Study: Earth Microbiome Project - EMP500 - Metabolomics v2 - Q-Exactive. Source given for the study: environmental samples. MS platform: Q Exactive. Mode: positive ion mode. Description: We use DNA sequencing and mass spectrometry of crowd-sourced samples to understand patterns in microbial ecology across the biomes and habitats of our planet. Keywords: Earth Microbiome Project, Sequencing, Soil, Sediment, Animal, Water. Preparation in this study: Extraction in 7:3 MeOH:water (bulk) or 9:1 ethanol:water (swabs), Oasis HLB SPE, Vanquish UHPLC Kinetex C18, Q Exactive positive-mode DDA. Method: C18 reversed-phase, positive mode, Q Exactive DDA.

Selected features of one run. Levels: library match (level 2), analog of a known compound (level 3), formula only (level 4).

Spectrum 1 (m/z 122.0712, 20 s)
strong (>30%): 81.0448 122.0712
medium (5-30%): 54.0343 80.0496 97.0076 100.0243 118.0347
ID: Ion formula C6H8N3+; adduct and structure open. Possibly formed in the source. (p = 1.00).
Peak formulas, by exact mass: 122.0712: C6H8N3+ (precursor); 81.0448: C4H5N2+ (loss of C2H3N); 80.0496: C5H6N+ (loss of CH2N2); 54.0343: C3H4N+ (loss of C3H4N2)

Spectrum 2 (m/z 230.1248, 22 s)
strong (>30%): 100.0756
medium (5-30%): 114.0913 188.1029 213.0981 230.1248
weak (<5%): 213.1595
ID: Ion formula probably C8H16N5O3+. (p = 0.82).
Peak formulas, by exact mass: 230.1248: C8H16N5O3+ (precursor); 213.0981: C8H13N4O3+ (loss of NH3); 188.1029: C7H14N3O3+ (loss of CH2N2); 114.0913: C6H12NO+; 100.0756: C5H10NO+

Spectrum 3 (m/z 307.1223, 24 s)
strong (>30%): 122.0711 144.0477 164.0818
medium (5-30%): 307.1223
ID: Ion C14H19N4O2S+, likely [M]+ of C14H19N4O2S; structure open. Likely class: Diazines. (p = 0.99).
Chance of each structure for C14H19N4O2S [M]+: CC(=O)Nc1nc(C)ncc1C[n+]1csc(CCO)c1C (in silico) 0.20; CC(=O)OCCc1sc[n+](Cc2cnc(C)nc2N)c1C 0.09; CC(=O)Nc1ccc(C[n+]2csc(CCO)c2C)c(N)n1 0.03; none of these 0.68
Peak formulas, by exact mass: 307.1223: C14H19N4O2S+ (precursor); 164.0818: C8H10N3O+; 144.0477: C6H10NOS+; 122.0711: C6H8N3+

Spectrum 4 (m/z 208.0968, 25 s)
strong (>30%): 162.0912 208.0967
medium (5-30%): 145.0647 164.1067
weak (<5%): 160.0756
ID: Ion C11H14NO3+, likely [M+H]+ of C11H13NO3; structure open. Likely class: Tetrahydroisoquinolines. (p = 0.96).
Peak formulas, by exact mass: 208.0967: C11H14NO3+ (precursor); 164.1067: C10H14NO+ (loss of CO2); 162.0912: C10H12NO+ (loss of CH2O2); 160.0756: C10H10NO+ (loss of CH4O2); 145.0647: C10H9O+ (loss of CH5NO2)

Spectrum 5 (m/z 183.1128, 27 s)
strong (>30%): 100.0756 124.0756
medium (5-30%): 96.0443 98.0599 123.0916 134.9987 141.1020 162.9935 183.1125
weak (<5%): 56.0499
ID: Ion formula C9H15N2O2+; adduct and structure open. (p = 0.97).
Chance of each structure for C9H14N2O2 [M+H]+: CC(=O)NCCCN1CC=CC1=O (in silico) 0.09; CC#CC(=O)NCCCNC(C)=O (in silico) 0.04; none of these 0.87
Peak formulas, by exact mass: 183.1125: C9H15N2O2+ (precursor); 141.1020: C7H13N2O+ (loss of C2H2O); 124.0756: C7H10NO+ (loss of C2H5NO); 123.0916: C7H11N2+ (loss of C2H4O2); 100.0756: C5H10NO+ (loss of C4H5NO); 98.0599: C5H8NO+ (loss of C4H7NO); 96.0443: C5H6NO+ (loss of C4H9NO); 56.0499: C3H6N+

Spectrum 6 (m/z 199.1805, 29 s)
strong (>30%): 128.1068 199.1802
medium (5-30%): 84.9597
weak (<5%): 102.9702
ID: Ion formula C11H23N2O+; adduct and structure open. (p = 0.96).
Peak formulas, by exact mass: 199.1802: C11H23N2O+ (precursor); 128.1068: C7H14NO+ (loss of C4H9N)

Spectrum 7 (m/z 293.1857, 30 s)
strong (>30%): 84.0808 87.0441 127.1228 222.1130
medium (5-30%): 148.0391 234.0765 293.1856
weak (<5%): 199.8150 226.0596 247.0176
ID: Ion formula probably C16H25N2O3+. (p = 0.70).
Peak formulas, by exact mass: 293.1856: C16H25N2O3+ (precursor); 222.1130: C12H16NO3+ (loss of C4H9N); 148.0391: C8H6NO2+; 127.1228: C7H15N2+; 87.0441: C4H7O2+; 84.0808: C5H10N+

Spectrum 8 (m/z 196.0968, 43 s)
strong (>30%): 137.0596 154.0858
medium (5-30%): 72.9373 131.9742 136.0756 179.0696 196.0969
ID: C10H13NO3, seen as [M+H]+; assigned to N-Acetyldopamine, CC(=O)NCCc1ccc(O)c(O)c1. Likely class: Phenols. (p = 0.95).
Chance of each structure for C10H13NO3 [M+H]+: N-Acetyldopamine, CC(=O)NCCc1ccc(O)c(O)c1 0.95; none of these 0.05
Peak formulas, by exact mass: 196.0969: C10H14NO3+ (precursor); 179.0696: C10H11O3+ (loss of NH3); 154.0858: C8H12NO2+ (loss of C2H2O); 137.0596: C8H9O2+ from *CCc1ccc(O)c(O)c1; 136.0756: C8H10NO+ (loss of C2H4O2)

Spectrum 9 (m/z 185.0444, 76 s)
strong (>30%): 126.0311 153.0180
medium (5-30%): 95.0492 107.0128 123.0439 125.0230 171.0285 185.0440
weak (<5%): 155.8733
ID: Level 2: Methylgallate | C8H8O5 | [M+H]+ | c1(O)cc(C(=O)OC)cc(O)c1O.
Peak formulas, by exact mass: 185.0440: C8H9O5+ (precursor); 171.0285: C7H7O5+ (loss of CH2); 153.0180: C7H5O4+ (loss of CH4O); 126.0311: C6H6O3+•; 125.0230: C6H5O3+ from *c1cc(O)c(O)c(O)c1; 123.0439: C7H7O2+ (loss of CH2O3); 95.0492: C6H7O+ (loss of C2H2O4)

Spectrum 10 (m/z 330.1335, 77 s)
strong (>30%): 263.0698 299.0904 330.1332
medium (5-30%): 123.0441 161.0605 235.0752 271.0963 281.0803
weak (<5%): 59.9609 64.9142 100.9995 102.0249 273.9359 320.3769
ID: Ion formula C18H20NO5+; adduct and structure open. (p = 1.00).
Peak formulas, by exact mass: 330.1332: C18H20NO5+ (precursor); 299.0904: C17H15O5+ (loss of CH5N); 281.0803: C17H13O4+ (loss of CH7NO); 271.0963: C16H15O4+ (loss of C2H5NO); 263.0698: C17H11O3+ (loss of CH9NO2); 235.0752: C16H11O2+ (loss of C2H9NO3); 161.0605: C10H9O2+; 123.0441: C7H7O2+

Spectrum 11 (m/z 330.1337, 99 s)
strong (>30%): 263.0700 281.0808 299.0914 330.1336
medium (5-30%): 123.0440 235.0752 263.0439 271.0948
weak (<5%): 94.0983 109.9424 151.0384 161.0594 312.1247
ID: Ion formula C18H20NO5+; adduct and structure open. (p = 1.00).
Peak formulas, by exact mass: 330.1336: C18H20NO5+ (precursor); 299.0914: C17H15O5+ (loss of CH5N); 281.0808: C17H13O4+ (loss of CH7NO); 263.0700: C17H11O3+ (loss of CH9NO2); 235.0752: C16H11O2+ (loss of C2H9NO3); 161.0594: C10H9O2+; 151.0384: C8H7O3+; 123.0440: C7H7O2+

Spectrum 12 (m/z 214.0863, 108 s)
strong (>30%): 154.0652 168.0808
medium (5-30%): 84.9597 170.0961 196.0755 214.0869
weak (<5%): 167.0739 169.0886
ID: Ion C13H12NO2+, likely [M+H]+ of C13H11NO2; structure open. (p = 0.92).
Chance of each structure for C13H11NO2 [M+H]+: 5-(1H-indol-3-yl)penta-2,4-dienoic acid, O=C(O)C=CC=Cc1c[nH]c2ccccc12 0.07; 2-(3H-pyrrolo[1,2-a]indol-3-yl)acetic acid, O=C(O)CC1C=Cn2c1cc1ccccc12 0.05; none of these 0.88
Peak formulas, by exact mass: 214.0869: C13H12NO2+ (precursor); 196.0755: C13H10NO+ (loss of H2O); 170.0961: C12H12N+ (loss of CO2); 168.0808: C12H10N+ (loss of CH2O2); 154.0652: C11H8N+ (loss of C2H4O2)

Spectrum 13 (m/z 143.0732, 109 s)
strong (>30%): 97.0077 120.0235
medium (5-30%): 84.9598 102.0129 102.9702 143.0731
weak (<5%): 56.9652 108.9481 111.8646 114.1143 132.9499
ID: No annotation.

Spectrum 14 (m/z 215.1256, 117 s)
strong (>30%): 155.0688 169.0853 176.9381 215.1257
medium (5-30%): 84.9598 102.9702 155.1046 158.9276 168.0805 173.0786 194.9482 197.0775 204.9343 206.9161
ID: No confident match or formula.

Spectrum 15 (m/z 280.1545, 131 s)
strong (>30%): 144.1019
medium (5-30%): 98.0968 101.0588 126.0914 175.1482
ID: Ion formula C15H22NO4+; adduct and structure open. (p = 0.95).
Peak formulas, by exact mass: 175.1482: C13H19+; 144.1019: C7H14NO2+; 126.0914: C7H12NO+; 101.0588: C5H9O2+; 98.0968: C6H12N+

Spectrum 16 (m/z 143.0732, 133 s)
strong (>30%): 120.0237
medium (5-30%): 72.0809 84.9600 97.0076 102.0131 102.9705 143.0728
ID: Unknown.

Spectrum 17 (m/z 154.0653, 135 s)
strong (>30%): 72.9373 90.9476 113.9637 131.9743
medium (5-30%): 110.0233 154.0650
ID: Unknown.

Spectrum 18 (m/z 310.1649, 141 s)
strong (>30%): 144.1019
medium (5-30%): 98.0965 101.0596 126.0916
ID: Ion formula C16H24NO5+; adduct and structure open. (p = 0.98).
Peak formulas, by exact mass: 144.1019: C7H14NO2+; 126.0916: C7H12NO+; 101.0596: C5H9O2+; 98.0965: C6H12N+

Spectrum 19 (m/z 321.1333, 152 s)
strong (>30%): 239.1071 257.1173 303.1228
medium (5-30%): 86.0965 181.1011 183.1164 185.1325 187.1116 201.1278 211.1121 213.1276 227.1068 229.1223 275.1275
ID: Ion C17H21O6+; neutral C17H20O6, RDBE 8; structure open.
Peak formulas, by exact mass: 303.1228: C17H19O5+ (loss of H2O); 275.1275: C16H19O4+ (loss of CH2O2); 257.1173: C16H17O3+ (loss of CH2O2 + H2O); 239.1071: C16H15O2+ (loss of CH6O4); 229.1223: C15H17O2+ (loss of C2H4O4); 227.1068: C15H15O2+ (loss of C2H6O4); 213.1276: C15H17O+; 211.1121: C15H15O+; 201.1278: C14H17O+; 187.1116: C13H15O+; 185.1325: C14H17+; 183.1164: C14H15+; 181.1011: C14H13+

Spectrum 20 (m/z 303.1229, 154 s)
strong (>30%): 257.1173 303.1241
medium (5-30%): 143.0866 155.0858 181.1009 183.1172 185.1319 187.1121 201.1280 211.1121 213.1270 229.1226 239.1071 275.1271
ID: Ion formula C17H19O5+; adduct and structure open. (p = 1.00).
Peak formulas, by exact mass: 303.1241: C17H19O5+ (precursor); 275.1271: C16H19O4+ (loss of CO); 257.1173: C16H17O3+ (loss of CH2O2); 239.1071: C16H15O2+ (loss of CH2O2 + H2O); 229.1226: C15H17O2+ (loss of C2H2O3); 213.1270: C15H17O+ (loss of C2H2O4); 211.1121: C15H15O+ (loss of C2H4O4); 201.1280: C14H17O+; 187.1121: C13H15O+; 185.1319: C14H17+; 183.1172: C14H15+; 181.1009: C14H13+; 155.0858: C12H11+

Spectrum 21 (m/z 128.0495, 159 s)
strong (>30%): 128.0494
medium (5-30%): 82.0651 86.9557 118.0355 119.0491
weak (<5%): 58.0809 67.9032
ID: No annotation.

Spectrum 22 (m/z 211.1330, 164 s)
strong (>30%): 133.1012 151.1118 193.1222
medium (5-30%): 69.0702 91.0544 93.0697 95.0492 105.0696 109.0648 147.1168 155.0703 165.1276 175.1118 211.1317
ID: Neutral formula C12H18O3 ([M+H]+); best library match Jasmonic acid, SMILES O=C(O)CC1CCC(=O)C1CC=CCC. Class: Lipids and lipid-like molecules > Fatty Acyls.
Peak formulas, by exact mass: 211.1317: C12H19O3+ (precursor); 193.1222: C12H17O2+ (loss of H2O); 175.1118: C12H15O+ (loss of 2 H2O); 165.1276: C11H17O+ (loss of CH2O2); 155.0703: C8H11O3+ from *CC1C(=O)CCC1CC(=O)O; 151.1118: C10H15O+ from *C1CCC(=O)C1CC=CCC; 147.1168: C11H15+ (loss of CH2O2 + H2O); 133.1012: C10H13+ (loss of C2H6O3); 109.0648: C7H9O+; 105.0696: C8H9+; 95.0492: C6H7O+; 93.0697: C7H9+; 91.0544: C7H7+; 69.0702: C5H9+ from *CC=CCC

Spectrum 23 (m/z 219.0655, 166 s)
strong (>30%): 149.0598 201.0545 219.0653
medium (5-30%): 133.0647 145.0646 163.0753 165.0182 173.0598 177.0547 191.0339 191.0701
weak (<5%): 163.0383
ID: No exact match. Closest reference: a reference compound, Cc1oc(=O)c2c(O)cc(O)c(C=O)c2c1C ([M+H]+ 235.0601), shifted by -15.9949 (-O). Likely C12H10O4, observed as [M+H]+. Most simply one oxygen fewer (a deoxy form), position undetermined. The formula is firmer than the structure.
Peak formulas, by exact mass: 219.0653: C12H11O4+ (precursor); 201.0545: C12H9O3+ (loss of H2O); 191.0701: C11H11O3+ (loss of CO); 191.0339: C10H7O4+ (loss of C2H4); 177.0547: C10H9O3+ (loss of C2H2O); 173.0598: C11H9O2+ (loss of CH2O2); 163.0753: C10H11O2+ (loss of C2O2); 163.0383: C9H7O3+ (loss of C3H4O); 149.0598: C9H9O2+ (loss of C3H2O2); 145.0646: C10H9O+ (loss of C2H2O3); 133.0647: C9H9O+ (loss of C3H2O3)

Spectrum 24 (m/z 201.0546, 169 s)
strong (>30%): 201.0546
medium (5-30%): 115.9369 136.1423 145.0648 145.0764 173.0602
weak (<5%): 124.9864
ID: Ion C12H9O3+, likely [M+H]+ of C12H8O3; structure open. (p = 0.95).
Chance of each structure: Acifran, CC1(c2ccccc2)OC(C(=O)O)=CC1=O as [M+H-H2O]+ 0.11; COc1ccc2c3c(cccc13)OC2=O as [M+H]+ 0.03; none of these 0.86
Peak formulas, by exact mass: 201.0546: C12H9O3+ (precursor); 173.0602: C11H9O2+ (loss of CO); 145.0648: C10H9O+ (loss of C2O2)

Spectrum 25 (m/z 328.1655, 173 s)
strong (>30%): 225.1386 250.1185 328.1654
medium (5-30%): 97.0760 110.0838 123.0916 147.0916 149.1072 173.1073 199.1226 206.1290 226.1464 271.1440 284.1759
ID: Ion C18H22N3O3+, likely [M+H]+ of C18H21N3O3; structure open. (p = 0.72).
Peak formulas, by exact mass: 328.1654: C18H22N3O3+ (precursor); 284.1759: C17H22N3O+ (loss of CO2); 271.1440: C16H19N2O2+ (loss of C2H3NO); 250.1185: C12H16N3O3+ (loss of C6H6); 226.1464: C15H18N2+•; 225.1386: C15H17N2+; 206.1290: C11H16N3O+; 199.1226: C13H15N2+; 173.1073: C11H13N2+; 149.1072: C9H13N2+; 147.0916: C9H11N2+; 123.0916: C7H11N2+; 97.0760: C5H9N2+

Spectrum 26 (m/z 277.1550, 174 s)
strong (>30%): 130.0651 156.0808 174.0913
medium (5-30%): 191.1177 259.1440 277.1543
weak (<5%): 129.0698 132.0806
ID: Ion formula probably C15H21N2O3+. Likely class: Indoles and derivatives. (p = 0.88).
Peak formulas, by exact mass: 277.1543: C15H21N2O3+ (precursor); 259.1440: C15H19N2O2+ (loss of H2O); 191.1177: C11H15N2O+ (loss of C4H6O2); 174.0913: C11H12NO+; 156.0808: C11H10N+; 132.0806: C9H10N+; 130.0651: C9H8N+; 129.0698: C10H9+

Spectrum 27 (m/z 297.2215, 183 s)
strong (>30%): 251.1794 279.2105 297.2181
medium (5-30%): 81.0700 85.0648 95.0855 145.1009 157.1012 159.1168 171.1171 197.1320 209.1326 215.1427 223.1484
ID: No confident match or formula.

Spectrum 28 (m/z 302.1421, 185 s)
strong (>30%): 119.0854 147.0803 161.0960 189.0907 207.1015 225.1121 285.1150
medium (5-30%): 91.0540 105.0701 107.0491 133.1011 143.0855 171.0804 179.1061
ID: Ion C14H24NO4S+, likely [M+NH4]+ of C14H20O4S; structure open. (p = 0.91).
Peak formulas, by exact mass: 285.1150: C14H21O4S+ (loss of NH3); 225.1121: C12H17O4+ (loss of C2H7NS); 207.1015: C12H15O3+ (loss of C2H9NOS); 189.0907: C12H13O2+; 179.1061: C11H15O2+; 171.0804: C12H11O+; 161.0960: C11H13O+; 147.0803: C10H11O+; 143.0855: C11H11+; 133.1011: C10H13+; 119.0854: C9H11+; 107.0491: C7H7O+; 105.0701: C8H9+; 91.0540: C7H7+

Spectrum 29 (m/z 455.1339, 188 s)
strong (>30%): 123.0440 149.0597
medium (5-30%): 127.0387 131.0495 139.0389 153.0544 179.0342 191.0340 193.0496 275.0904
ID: Ion formula probably C24H23O9+. (p = 0.50).
Peak formulas, by exact mass: 193.0496: C10H9O4+; 191.0340: C10H7O4+; 179.0342: C9H7O4+; 153.0544: C8H9O3+; 149.0597: C9H9O2+; 139.0389: C7H7O3+; 131.0495: C9H7O+; 127.0387: C6H7O3+; 123.0440: C7H7O2+

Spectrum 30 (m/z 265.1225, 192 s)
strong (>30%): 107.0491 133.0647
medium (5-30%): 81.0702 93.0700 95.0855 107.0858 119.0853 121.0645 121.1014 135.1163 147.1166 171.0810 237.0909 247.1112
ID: Ion formula C18H17O2+; adduct and structure open. (p = 1.00).
Peak formulas, by exact mass: 247.1112: C18H15O+ (loss of H2O); 237.0909: C16H13O2+ (loss of C2H4); 171.0810: C12H11O+ (loss of C6H6O); 133.0647: C9H9O+; 121.0645: C8H9O+; 119.0853: C9H11+; 107.0858: C8H11+; 107.0491: C7H7O+; 95.0855: C7H11+; 93.0700: C7H9+; 81.0702: C6H9+

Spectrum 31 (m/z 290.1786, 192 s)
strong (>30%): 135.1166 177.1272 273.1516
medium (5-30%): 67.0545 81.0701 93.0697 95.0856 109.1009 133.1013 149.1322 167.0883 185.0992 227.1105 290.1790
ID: Ion C14H28NO3S+, likely [M+NH4]+ of C14H24O3S; structure open. (p = 0.74).
Peak formulas, by exact mass: 290.1790: C14H28NO3S+ (precursor); 273.1516: C14H25O3S+ (loss of NH3); 227.1105: C12H19O2S+ (loss of C2H9NO); 185.0992: C10H17OS+; 177.1272: C12H17O+; 149.1322: C11H17+; 135.1166: C10H15+; 133.1013: C10H13+; 109.1009: C8H13+; 95.0856: C7H11+; 93.0697: C7H9+; 81.0701: C6H9+; 67.0545: C5H7+

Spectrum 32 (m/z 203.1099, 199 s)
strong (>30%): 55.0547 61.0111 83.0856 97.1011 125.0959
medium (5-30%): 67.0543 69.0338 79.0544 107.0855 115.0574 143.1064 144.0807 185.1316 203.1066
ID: Ion formula C10H19O2S+; adduct and structure open. (p = 0.98).
Peak formulas, by exact mass: 143.1064: C8H15O2+ (loss of C2H4S); 125.0959: C8H13O+ (loss of C2H6OS); 115.0574: C6H11S+ (loss of C4H8O2); 107.0855: C8H11+ (loss of C2H8O2S); 97.1011: C7H13+; 83.0856: C6H11+; 79.0544: C6H7+; 69.0338: C4H5O+; 67.0543: C5H7+; 61.0111: C2H5S+; 55.0547: C4H7+

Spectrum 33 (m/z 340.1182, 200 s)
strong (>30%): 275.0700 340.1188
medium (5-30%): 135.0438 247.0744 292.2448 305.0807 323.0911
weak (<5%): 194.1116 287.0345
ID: Ion formula C19H18NO5+; adduct and structure open. (p = 1.00).
Peak formulas, by exact mass: 340.1188: C19H18NO5+ (precursor); 323.0911: C19H15O5+ (loss of NH3); 305.0807: C19H13O4+ (loss of H2O + NH3); 275.0700: C18H11O3+ (loss of CH7NO2); 247.0744: C17H11O2+ (loss of C2H7NO3); 135.0438: C8H7O2+
